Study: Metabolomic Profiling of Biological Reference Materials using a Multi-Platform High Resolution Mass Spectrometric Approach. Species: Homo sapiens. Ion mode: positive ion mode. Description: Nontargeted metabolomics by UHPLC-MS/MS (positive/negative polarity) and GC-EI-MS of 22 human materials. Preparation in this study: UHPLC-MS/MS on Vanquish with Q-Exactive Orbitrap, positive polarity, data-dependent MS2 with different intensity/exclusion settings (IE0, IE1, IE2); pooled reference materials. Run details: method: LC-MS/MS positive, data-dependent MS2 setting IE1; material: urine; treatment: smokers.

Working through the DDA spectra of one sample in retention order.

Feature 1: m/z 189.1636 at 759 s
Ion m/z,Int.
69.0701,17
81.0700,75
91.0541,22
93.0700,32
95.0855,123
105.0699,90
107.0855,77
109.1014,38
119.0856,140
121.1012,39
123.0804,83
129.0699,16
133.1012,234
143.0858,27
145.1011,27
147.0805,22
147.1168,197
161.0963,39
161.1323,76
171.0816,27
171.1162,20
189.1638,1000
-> Composition C14H21+; not identified further. Estimated probability 1.00.
Fragment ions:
189.1638 = precursor
161.1323 = C12H17+
147.1168 = C11H15+
145.1011 = C11H13+
133.1012 = C10H13+
121.1012 = C9H13+
119.0856 = C9H11+
109.1014 = C8H13+
107.0855 = C8H11+
105.0699 = C8H9+
95.0855 = C7H11+
93.0700 = C7H9+
91.0541 = C7H7+
81.0700 = C6H9+
69.0701 = C5H9+

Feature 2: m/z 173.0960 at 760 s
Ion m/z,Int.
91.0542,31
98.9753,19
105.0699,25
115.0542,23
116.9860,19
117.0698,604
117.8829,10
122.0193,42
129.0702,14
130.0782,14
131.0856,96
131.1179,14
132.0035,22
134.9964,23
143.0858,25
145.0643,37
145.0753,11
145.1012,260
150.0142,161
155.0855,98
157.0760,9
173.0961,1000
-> Composition C12H13O+; not identified further. Estimated probability 1.00.
Fragment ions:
173.0961 = precursor
155.0855 = C12H11+
145.1012 = C11H13+
145.0643 = C10H9O+
143.0858 = C11H11+
131.0856 = C10H11+
117.0698 = C9H9+
105.0699 = C8H9+
91.0542 = C7H7+

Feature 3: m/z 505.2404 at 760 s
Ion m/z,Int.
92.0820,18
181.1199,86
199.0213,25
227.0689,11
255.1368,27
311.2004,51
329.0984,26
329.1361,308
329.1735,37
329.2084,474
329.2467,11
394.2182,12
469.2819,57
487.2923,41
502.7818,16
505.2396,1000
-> Not annotated.

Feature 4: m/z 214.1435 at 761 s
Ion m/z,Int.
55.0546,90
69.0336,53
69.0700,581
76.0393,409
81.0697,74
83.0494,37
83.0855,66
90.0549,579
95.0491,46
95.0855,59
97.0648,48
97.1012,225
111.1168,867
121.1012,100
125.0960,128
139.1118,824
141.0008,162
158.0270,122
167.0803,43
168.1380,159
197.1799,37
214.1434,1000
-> Composition C11H20NO3+; not identified further. Estimated probability 1.00.
Fragment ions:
214.1434 = precursor
168.1380 = C10H18NO+
139.1118 = C9H15O+
125.0960 = C8H13O+
121.1012 = C9H13+
111.1168 = C8H15+
97.1012 = C7H13+
97.0648 = C6H9O+
95.0855 = C7H11+
95.0491 = C6H7O+
90.0549 = C3H8NO2+
83.0855 = C6H11+
83.0494 = C5H7O+
81.0697 = C6H9+
76.0393 = C2H6NO2+
69.0700 = C5H9+
69.0336 = C4H5O+
55.0546 = C4H7+

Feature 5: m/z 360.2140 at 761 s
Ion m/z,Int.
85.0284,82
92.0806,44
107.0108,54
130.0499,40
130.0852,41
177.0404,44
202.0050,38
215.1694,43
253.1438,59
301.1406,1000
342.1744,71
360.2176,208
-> Ion C19H31NNaO4+, likely [M+Na]+ of C19H31NO4; structure open. Class: Fatty Acyls. Estimated probability 0.96.
Fragment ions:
360.2176 = precursor
301.1406 = C16H22NaO4+
253.1438 = C14H21O4+
130.0852 = C6H12NO2+
107.0108 = C4H4NaO2+
85.0284 = C4H5O2+

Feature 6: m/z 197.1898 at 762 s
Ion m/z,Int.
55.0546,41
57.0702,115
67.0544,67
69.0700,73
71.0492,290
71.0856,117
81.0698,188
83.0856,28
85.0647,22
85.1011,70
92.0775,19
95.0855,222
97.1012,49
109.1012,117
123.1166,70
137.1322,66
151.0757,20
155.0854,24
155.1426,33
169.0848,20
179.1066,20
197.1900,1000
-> Composition C13H25O+; not identified further. Estimated probability 1.00.
Fragment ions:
197.1900 = precursor
155.1426 = C10H19O+
137.1322 = C10H17+
123.1166 = C9H15+
109.1012 = C8H13+
97.1012 = C7H13+
95.0855 = C7H11+
85.1011 = C6H13+
85.0647 = C5H9O+
83.0856 = C6H11+
81.0698 = C6H9+
71.0856 = C5H11+
71.0492 = C4H7O+
69.0700 = C5H9+
67.0544 = C5H7+
57.0702 = C4H9+
55.0546 = C4H7+

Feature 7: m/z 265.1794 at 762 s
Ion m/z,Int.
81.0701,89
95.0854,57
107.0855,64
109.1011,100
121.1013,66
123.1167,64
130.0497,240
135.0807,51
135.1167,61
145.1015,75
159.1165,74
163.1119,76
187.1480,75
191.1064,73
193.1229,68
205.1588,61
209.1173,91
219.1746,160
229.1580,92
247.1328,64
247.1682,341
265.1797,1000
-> Composition C16H25O3+; not identified further. Estimated probability 0.99.
Fragment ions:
265.1797 = precursor
247.1682 = C16H23O2+
229.1580 = C16H21O+
219.1746 = C15H23O+
209.1173 = C12H17O3+
205.1588 = C14H21O+
193.1229 = C12H17O2+
191.1064 = C12H15O2+
187.1480 = C14H19+
163.1119 = C11H15O+
159.1165 = C12H15+
145.1015 = C11H13+
135.1167 = C10H15+
135.0807 = C9H11O+
123.1167 = C9H15+
121.1013 = C9H13+
109.1011 = C8H13+
107.0855 = C8H11+
95.0854 = C7H11+
81.0701 = C6H9+

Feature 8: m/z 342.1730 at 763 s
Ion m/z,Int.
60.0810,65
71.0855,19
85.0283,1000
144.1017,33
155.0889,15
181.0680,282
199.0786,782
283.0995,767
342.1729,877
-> Formula only (level 4): C17H27NO4S, [M+H]+.
Fragment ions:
342.1729 = precursor
283.0995 = C14H19O4S+
199.0786 = C10H15O2S+
181.0680 = C10H13OS+
85.0283 = C4H5O2+
60.0810 = C3H10N+

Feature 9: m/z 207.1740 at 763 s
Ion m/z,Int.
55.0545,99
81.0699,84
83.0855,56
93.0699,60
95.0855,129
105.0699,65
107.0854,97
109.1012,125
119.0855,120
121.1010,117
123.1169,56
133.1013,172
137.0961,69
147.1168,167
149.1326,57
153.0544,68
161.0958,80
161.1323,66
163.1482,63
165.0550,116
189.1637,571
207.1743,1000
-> Composition C14H23O+; not identified further. Estimated probability 1.00.
Fragment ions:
207.1743 = precursor
189.1637 = C14H21+
163.1482 = C12H19+
161.1323 = C12H17+
149.1326 = C11H17+
147.1168 = C11H15+
137.0961 = C9H13O+
133.1013 = C10H13+
123.1169 = C9H15+
121.1010 = C9H13+
119.0855 = C9H11+
109.1012 = C8H13+
107.0854 = C8H11+
105.0699 = C8H9+
95.0855 = C7H11+
93.0699 = C7H9+
83.0855 = C6H11+
81.0699 = C6H9+
55.0545 = C4H7+

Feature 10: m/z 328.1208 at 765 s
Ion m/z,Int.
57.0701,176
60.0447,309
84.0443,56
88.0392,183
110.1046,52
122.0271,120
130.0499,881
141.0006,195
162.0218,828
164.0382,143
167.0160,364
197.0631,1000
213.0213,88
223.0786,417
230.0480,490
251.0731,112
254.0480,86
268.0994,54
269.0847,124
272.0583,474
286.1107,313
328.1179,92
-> Ion C15H22NO5S+, likely [M+H]+ of C15H21NO5S; structure open. Class: Carboxylic acids and derivatives. Estimated probability 0.98.
Structure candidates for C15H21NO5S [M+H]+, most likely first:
CC(=O)NC(CSc1cc(O)c(C(C)(C)C)cc1O)C(=O)O (in silico), p=9%
CC(=O)NC(CSc1c(O)ccc(O)c1C(C)(C)C)C(=O)O (in silico), p=3%
something else, p=88%
Fragment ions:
328.1179 = precursor
286.1107 = C13H20NO4S+
272.0583 = C11H14NO5S+
269.0847 = C13H17O4S+
268.0994 = C13H18NO3S+
254.0480 = C11H12NO4S+
251.0731 = C13H15O3S+
230.0480 = C9H12NO4S+
223.0786 = C12H15O2S+
213.0213 = C9H9O4S+
197.0631 = C10H13O2S+
167.0160 = C8H7O2S+
164.0382 = C5H10NO3S+
162.0218 = C5H8NO3S+
141.0006 = C6H5O2S+
130.0499 = C5H8NO3+
122.0271 = C3H8NO2S+
88.0392 = C3H6NO2+
84.0443 = C4H6NO+
60.0447 = C2H6NO+
57.0701 = C4H9+

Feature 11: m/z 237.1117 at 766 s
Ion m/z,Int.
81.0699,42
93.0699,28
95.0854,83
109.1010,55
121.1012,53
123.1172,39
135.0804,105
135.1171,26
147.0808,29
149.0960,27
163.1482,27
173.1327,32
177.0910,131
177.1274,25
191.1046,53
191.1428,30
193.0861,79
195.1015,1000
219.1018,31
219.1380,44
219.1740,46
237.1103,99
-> Composition C13H17O4+; not identified further. Estimated probability 0.99.
Fragment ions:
237.1103 = precursor
195.1015 = C11H15O3+
193.0861 = C11H13O3+
177.0910 = C11H13O2+
135.0804 = C9H11O+
121.1012 = C9H13+
109.1010 = C8H13+
95.0854 = C7H11+
81.0699 = C6H9+

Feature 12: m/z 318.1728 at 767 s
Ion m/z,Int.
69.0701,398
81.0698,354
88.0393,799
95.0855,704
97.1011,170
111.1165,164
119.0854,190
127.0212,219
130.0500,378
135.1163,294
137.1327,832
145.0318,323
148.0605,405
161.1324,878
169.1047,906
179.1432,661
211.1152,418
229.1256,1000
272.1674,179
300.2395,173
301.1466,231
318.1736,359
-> Ion C15H28NO4S+, likely [M+H]+ of C15H27NO4S; structure open. Estimated probability 0.78.
Structure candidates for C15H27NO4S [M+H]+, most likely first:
CCCCCC=CCCC(CC(=O)O)SCC(N)C(=O)O (in silico), p=11%
something else, p=89%
Fragment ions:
318.1736 = precursor
301.1466 = C15H25O4S+
272.1674 = C14H26NO2S+
229.1256 = C12H21O2S+
211.1152 = C12H19OS+
179.1432 = C12H19O+
169.1047 = C10H17S+
161.1324 = C12H17+
148.0605 = C5H10NO4+
145.0318 = C6H9O2S+
137.1327 = C10H17+
135.1163 = C10H15+
130.0500 = C5H8NO3+
127.0212 = C6H7OS+
119.0854 = C9H11+
111.1165 = C8H15+
97.1011 = C7H13+
95.0855 = C7H11+
88.0393 = C3H6NO2+
81.0698 = C6H9+
69.0701 = C5H9+

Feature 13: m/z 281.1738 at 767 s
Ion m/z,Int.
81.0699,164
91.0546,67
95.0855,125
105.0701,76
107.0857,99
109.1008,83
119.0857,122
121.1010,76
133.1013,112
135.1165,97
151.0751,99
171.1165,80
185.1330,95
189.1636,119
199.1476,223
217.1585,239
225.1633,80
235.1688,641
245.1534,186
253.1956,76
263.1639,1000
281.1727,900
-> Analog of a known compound (C=CC1(C)CC(O)C2(CCC3C(C)(C(=O)O)CCCC3(C)C2=O)C1); mass difference -54.0470, -C4H6. 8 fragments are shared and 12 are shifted. Formula C16H24O4, [M+H]+. Treat the relationship as a lead only.
Fragment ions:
281.1727 = precursor
263.1639 = C16H23O3+
245.1534 = C16H21O2+
235.1688 = C15H23O2+
217.1585 = C15H21O+
199.1476 = C15H19+
189.1636 = C14H21+
171.1165 = C13H15+
135.1165 = C10H15+
133.1013 = C10H13+
121.1010 = C9H13+
119.0857 = C9H11+
109.1008 = C8H13+
107.0857 = C8H11+
105.0701 = C8H9+
95.0855 = C7H11+
91.0546 = C7H7+
81.0699 = C6H9+

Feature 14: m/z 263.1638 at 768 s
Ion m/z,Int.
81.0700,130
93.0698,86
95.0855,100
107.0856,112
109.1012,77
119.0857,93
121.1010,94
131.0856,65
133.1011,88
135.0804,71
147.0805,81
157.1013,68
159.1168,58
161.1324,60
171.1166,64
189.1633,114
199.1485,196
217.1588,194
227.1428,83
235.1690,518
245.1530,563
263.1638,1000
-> Composition C16H23O3+; not identified further. Estimated probability 1.00. Co-elutes with 13, which gives this ion as a fragment: possibly formed in the source.
Fragment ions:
263.1638 = precursor
245.1530 = C16H21O2+
235.1690 = C15H23O2+
227.1428 = C16H19O+
217.1588 = C15H21O+
199.1485 = C15H19+
189.1633 = C14H21+
171.1166 = C13H15+
161.1324 = C12H17+
159.1168 = C12H15+
157.1013 = C12H13+
147.0805 = C10H11O+
135.0804 = C9H11O+
133.1011 = C10H13+
131.0856 = C10H11+
121.1010 = C9H13+
119.0857 = C9H11+
109.1012 = C8H13+
107.0856 = C8H11+
95.0855 = C7H11+
93.0698 = C7H9+
81.0700 = C6H9+

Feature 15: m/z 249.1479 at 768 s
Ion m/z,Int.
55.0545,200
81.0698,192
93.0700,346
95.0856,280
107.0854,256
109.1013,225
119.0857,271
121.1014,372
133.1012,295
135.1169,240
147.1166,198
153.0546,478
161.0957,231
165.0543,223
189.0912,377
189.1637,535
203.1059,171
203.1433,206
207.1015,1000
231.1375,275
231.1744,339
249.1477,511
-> Composition C15H21O3+; not identified further. Estimated probability 0.99.
Fragment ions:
249.1477 = precursor
231.1375 = C15H19O2+
207.1015 = C12H15O3+
203.1433 = C14H19O+
203.1059 = C13H15O2+
189.0912 = C12H13O2+
165.0543 = C9H9O3+
161.0957 = C11H13O+
153.0546 = C8H9O3+
147.1166 = C11H15+
135.1169 = C10H15+
133.1012 = C10H13+
121.1014 = C9H13+
119.0857 = C9H11+
109.1013 = C8H13+
107.0854 = C8H11+
95.0856 = C7H11+
93.0700 = C7H9+
81.0698 = C6H9+
55.0545 = C4H7+

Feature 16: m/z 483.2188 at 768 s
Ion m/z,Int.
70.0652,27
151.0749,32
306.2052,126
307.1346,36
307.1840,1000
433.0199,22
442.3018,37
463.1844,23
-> Unknown.

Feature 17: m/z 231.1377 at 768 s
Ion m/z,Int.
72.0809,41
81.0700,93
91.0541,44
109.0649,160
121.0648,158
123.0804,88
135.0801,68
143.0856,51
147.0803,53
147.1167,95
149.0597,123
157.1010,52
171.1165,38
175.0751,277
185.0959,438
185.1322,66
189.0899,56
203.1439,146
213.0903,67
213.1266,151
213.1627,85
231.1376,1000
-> Composition C15H19O2+; not identified further. Estimated probability 0.99.
Fragment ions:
231.1376 = precursor
213.1266 = C15H17O+
203.1439 = C14H19O+
185.1322 = C14H17+
185.0959 = C13H13O+
175.0751 = C11H11O2+
171.1165 = C13H15+
157.1010 = C12H13+
149.0597 = C9H9O2+
147.1167 = C11H15+
147.0803 = C10H11O+
143.0856 = C11H11+
135.0801 = C9H11O+
123.0804 = C8H11O+
121.0648 = C8H9O+
109.0649 = C7H9O+
91.0541 = C7H7+
81.0700 = C6H9+

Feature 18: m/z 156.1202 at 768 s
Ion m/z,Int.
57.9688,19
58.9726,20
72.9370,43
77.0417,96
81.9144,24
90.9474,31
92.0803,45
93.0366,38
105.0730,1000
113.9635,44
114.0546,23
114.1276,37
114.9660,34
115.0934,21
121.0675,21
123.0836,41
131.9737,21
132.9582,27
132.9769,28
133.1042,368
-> No annotation.

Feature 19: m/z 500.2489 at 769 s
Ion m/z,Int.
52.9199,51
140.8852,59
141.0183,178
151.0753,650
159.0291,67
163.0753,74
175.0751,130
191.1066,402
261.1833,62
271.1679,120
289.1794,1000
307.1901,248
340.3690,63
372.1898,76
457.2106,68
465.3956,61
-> Ion C24H38NO10+, likely [M+NH4]+ of C24H34O10; structure open. Estimated probability 0.96.
Fragment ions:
307.1901 = C18H27O4+
289.1794 = C18H25O3+
191.1066 = C12H15O2+
175.0751 = C11H11O2+
163.0753 = C10H11O2+
159.0291 = C6H7O5+
151.0753 = C9H11O2+
141.0183 = C6H5O4+

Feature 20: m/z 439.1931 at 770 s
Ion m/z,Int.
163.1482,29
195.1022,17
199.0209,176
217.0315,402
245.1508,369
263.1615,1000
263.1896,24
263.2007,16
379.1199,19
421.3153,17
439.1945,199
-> Ion C20H32NaO9+, likely [M+Na]+ of C20H32O9; structure open. Estimated probability 0.96.
Fragment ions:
439.1945 = precursor
263.1615 = C14H24NaO3+
245.1508 = C14H22NaO2+
217.0315 = C6H10NaO7+
199.0209 = C6H8NaO6+

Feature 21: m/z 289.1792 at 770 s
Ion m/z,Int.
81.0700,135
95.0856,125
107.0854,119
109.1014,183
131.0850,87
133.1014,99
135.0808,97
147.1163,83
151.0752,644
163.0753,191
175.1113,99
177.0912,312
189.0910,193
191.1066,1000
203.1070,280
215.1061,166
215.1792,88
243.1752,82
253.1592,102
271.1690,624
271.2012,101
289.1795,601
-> Composition C18H25O3+; not identified further. Estimated probability 0.99. Possibly an in-source product of 19.
Fragment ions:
289.1795 = precursor
271.1690 = C18H23O2+
253.1592 = C18H21O+
243.1752 = C17H23O+
215.1792 = C16H23+
215.1061 = C14H15O2+
203.1070 = C13H15O2+
191.1066 = C12H15O2+
189.0910 = C12H13O2+
177.0912 = C11H13O2+
175.1113 = C12H15O+
163.0753 = C10H11O2+
151.0752 = C9H11O2+
147.1163 = C11H15+
135.0808 = C9H11O+
133.1014 = C10H13+
131.0850 = C10H11+
109.1014 = C8H13+
107.0854 = C8H11+
95.0856 = C7H11+
81.0700 = C6H9+

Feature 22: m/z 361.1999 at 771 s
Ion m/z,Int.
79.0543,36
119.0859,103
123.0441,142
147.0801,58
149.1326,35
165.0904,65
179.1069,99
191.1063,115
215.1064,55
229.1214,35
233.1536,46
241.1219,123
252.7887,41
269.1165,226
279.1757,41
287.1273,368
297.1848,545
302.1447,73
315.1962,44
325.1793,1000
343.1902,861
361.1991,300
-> Composition C21H29O5+; not identified further. Estimated probability 1.00.
Fragment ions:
361.1991 = precursor
343.1902 = C21H27O4+
325.1793 = C21H25O3+
315.1962 = C20H27O3+
297.1848 = C20H25O2+
287.1273 = C17H19O4+
241.1219 = C16H17O2+
233.1536 = C15H21O2+
215.1064 = C14H15O2+
191.1063 = C12H15O2+
179.1069 = C11H15O2+
165.0904 = C10H13O2+
147.0801 = C10H11O+
123.0441 = C7H7O2+
119.0859 = C9H11+

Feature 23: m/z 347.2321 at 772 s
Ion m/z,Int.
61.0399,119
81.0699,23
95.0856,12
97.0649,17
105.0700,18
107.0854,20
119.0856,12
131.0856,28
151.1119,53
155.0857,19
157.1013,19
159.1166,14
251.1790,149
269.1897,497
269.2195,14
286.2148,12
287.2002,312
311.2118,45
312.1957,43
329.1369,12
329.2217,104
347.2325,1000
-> Ion C20H31N2O3+, likely [M+H]+ of C20H30N2O3; structure open. Estimated probability 0.91.
Structure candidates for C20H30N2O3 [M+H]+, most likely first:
CC12CC(O)C3C(CCC4=CC(NC(N)=O)CCC43C)C1CCC2=O, p=15%
something else, p=85%
Fragment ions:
347.2325 = precursor
329.2217 = C20H29N2O2+
312.1957 = C20H26NO2+
311.2118 = C20H27N2O+
287.2002 = C19H27O2+
269.1897 = C19H25O+
251.1790 = C19H23+
151.1119 = C10H15O+
131.0856 = C10H11+
81.0699 = C6H9+

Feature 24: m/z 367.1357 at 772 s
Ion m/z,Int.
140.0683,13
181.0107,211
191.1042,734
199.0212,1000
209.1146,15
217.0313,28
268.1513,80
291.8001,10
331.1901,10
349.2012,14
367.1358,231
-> Ion C16H24NaO8+, likely [M+Na]+ of C16H24O8; structure open. Estimated probability 0.99.
Fragment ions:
367.1358 = precursor
199.0212 = C6H8NaO6+
191.1042 = C10H16NaO2+
181.0107 = C6H6NaO5+

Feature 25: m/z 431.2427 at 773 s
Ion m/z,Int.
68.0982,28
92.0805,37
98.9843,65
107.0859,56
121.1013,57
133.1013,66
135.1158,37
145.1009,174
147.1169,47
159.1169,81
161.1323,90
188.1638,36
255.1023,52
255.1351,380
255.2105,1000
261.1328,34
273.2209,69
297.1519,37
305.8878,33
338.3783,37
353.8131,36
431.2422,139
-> Composition C25H35O6+; not identified further. Class: Steroids and steroid derivatives. Estimated probability 0.98.
Structure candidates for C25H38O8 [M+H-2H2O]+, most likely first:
Androsterone glucuronide, CC12CCC3C(CCC4CC(OC5OC(C(=O)O)C(O)C(O)C5O)CCC43C)C1CCC2=O, p=30%
something else, p=70%
Fragment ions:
431.2422 = precursor
273.2209 = C19H29O+
255.2105 = C19H27+
255.1023 = C16H15O3+
161.1323 = C12H17+
159.1169 = C12H15+
147.1169 = C11H15+
145.1009 = C11H13+
133.1013 = C10H13+
121.1013 = C9H13+
107.0859 = C8H11+
